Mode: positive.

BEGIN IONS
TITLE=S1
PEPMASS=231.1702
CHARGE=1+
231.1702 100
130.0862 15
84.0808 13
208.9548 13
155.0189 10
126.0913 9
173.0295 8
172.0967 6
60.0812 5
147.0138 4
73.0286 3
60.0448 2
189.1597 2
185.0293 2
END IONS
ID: Ion formula C11H23N2O3+; adduct and structure open. Class: Carboxylic acids and derivatives. Confidence 0.92. Elutes at 20 s.
Peak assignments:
m/z 60.0448 C2H6NO+
m/z 60.0812 C3H10N+
m/z 73.0286 C3H5O2+
m/z 84.0808 C5H10N+
m/z 126.0913 C7H12NO+
m/z 130.0862 C6H12NO2+
m/z 172.0967 C8H14NO3+
m/z 189.1597 C9H21N2O2+
m/z 231.1702 C11H23N2O3+ (precursor)
Chance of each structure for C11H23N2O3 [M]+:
(5-acetamido-5-carboxypentyl)-trimethylazanium, CC(=O)NC(CCCC[N+](C)(C)C)C(=O)O 0.30
not listed 0.70

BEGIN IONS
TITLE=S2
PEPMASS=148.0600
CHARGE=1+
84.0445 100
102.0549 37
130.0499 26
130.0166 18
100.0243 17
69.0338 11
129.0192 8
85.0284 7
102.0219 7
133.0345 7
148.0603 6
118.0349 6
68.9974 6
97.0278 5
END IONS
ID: C5H10NO4+; most likely C5H9NO4 as [M+H]+. No structure assigned. Confidence 0.90. Elutes at 22 s.
Peak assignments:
m/z 68.9974 C3HO2+
m/z 69.0338 C4H5O+
m/z 84.0445 C4H6NO+
m/z 85.0284 C4H5O2+
m/z 102.0549 C4H8NO2+
m/z 130.0499 C5H8NO3+
m/z 148.0603 C5H10NO4+ (precursor)
Chance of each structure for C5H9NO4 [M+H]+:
glutamic acid, NC(CCC(=O)O)C(=O)O 0.26
threo-beta-Methylaspartic acid, CC(C(=O)O)C(N)C(=O)O 0.15
4-Hydroxyglutamate semialdehyde, NC(CC(O)C=O)C(=O)O 0.09
not listed 0.50

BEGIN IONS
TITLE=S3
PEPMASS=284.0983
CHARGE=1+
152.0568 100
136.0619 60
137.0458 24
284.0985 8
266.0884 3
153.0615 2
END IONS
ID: Ion formula C10H14N5O5+; adduct and structure open. Confidence 0.99. Elutes at 22 s.
Peak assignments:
m/z 136.0619 C5H6N5+
m/z 137.0458 C5H5N4O+
m/z 152.0568 C5H6N5O+
m/z 284.0985 C10H14N5O5+ (precursor)

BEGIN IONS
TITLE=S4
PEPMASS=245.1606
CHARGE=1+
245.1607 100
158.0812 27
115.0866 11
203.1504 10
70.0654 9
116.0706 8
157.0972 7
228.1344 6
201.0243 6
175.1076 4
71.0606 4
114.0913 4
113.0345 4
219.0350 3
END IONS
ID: C10H21N4O3+; most likely C10H20N4O3 as [M+H]+. No structure assigned. Class: Carboxylic acids and derivatives. Confidence 0.95. Elutes at 23 s.
Peak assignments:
m/z 70.0654 C4H8N+
m/z 71.0606 C3H7N2+
m/z 113.0345 C4H5N2O2+
m/z 114.0913 C6H12NO+
m/z 115.0866 C5H11N2O+
m/z 116.0706 C5H10NO2+
m/z 157.0972 C7H13N2O2+
m/z 158.0812 C7H12NO3+
m/z 175.1076 C7H15N2O3+
m/z 203.1504 C8H19N4O2+
m/z 228.1344 C10H18N3O3+
m/z 245.1607 C10H21N4O3+ (precursor)
Chance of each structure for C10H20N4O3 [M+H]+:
CC(=O)NC(CCCNC(=N)N(C)C)C(=O)O (in silico) 0.10
CN=C(NC)NCCCC(NC(C)=O)C(=O)O (in silico) 0.04
not listed 0.86

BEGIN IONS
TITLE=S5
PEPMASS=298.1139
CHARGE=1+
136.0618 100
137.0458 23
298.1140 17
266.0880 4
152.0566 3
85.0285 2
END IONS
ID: Ion formula C11H16N5O5+; adduct and structure open. Confidence 1.00. Elutes at 24 s.
Peak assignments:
m/z 136.0618 C5H6N5+
m/z 137.0458 C5H5N4O+
m/z 298.1140 C11H16N5O5+ (precursor)

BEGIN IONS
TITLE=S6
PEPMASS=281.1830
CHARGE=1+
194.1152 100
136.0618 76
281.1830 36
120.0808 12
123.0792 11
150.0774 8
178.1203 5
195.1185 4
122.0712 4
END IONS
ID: Ion formula C13H26N2NaO3+; adduct and structure open. Another ion of the same compound would help confirm this. Confidence 0.97. Elutes at 27 s.
Peak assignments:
m/z 120.0808 C8H10N+
m/z 178.1203 C9H17NNaO+
m/z 194.1152 C9H17NNaO2+
m/z 281.1830 C13H26N2NaO3+ (precursor)

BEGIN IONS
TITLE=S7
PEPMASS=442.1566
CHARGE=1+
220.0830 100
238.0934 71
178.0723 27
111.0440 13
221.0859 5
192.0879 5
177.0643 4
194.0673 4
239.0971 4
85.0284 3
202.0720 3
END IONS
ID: C17H24N5O9+; most likely C17H23N5O9 as [M+H]+. No structure assigned. Confidence 0.90. Elutes at 28 s.
Peak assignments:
m/z 111.0440 C6H7O2+
m/z 178.0723 C7H8N5O+
m/z 192.0879 C8H10N5O+
m/z 194.0673 C7H8N5O2+
m/z 220.0830 C9H10N5O2+

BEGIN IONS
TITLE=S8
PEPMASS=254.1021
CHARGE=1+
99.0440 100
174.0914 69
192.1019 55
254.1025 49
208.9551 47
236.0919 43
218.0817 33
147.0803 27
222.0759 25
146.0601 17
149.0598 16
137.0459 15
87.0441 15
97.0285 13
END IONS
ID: Ion formula C12H16NO5+; adduct and structure open. Confidence 0.99. Elutes at 30 s.
Peak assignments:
m/z 87.0441 C4H7O2+
m/z 97.0285 C5H5O2+
m/z 99.0440 C5H7O2+
m/z 146.0601 C9H8NO+
m/z 147.0803 C10H11O+
m/z 149.0598 C9H9O2+
m/z 174.0914 C11H12NO+
m/z 192.1019 C11H14NO2+
m/z 218.0817 C12H12NO3+
m/z 222.0759 C11H12NO4+
m/z 236.0919 C12H14NO4+
m/z 254.1025 C12H16NO5+ (precursor)

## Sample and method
Source given for the study: environmental samples
Instrument: Q Exactive
Preparation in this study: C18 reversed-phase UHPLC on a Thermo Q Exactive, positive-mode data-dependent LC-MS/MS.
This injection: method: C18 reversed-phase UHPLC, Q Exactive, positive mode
Title: EMP 500 Metabolomics
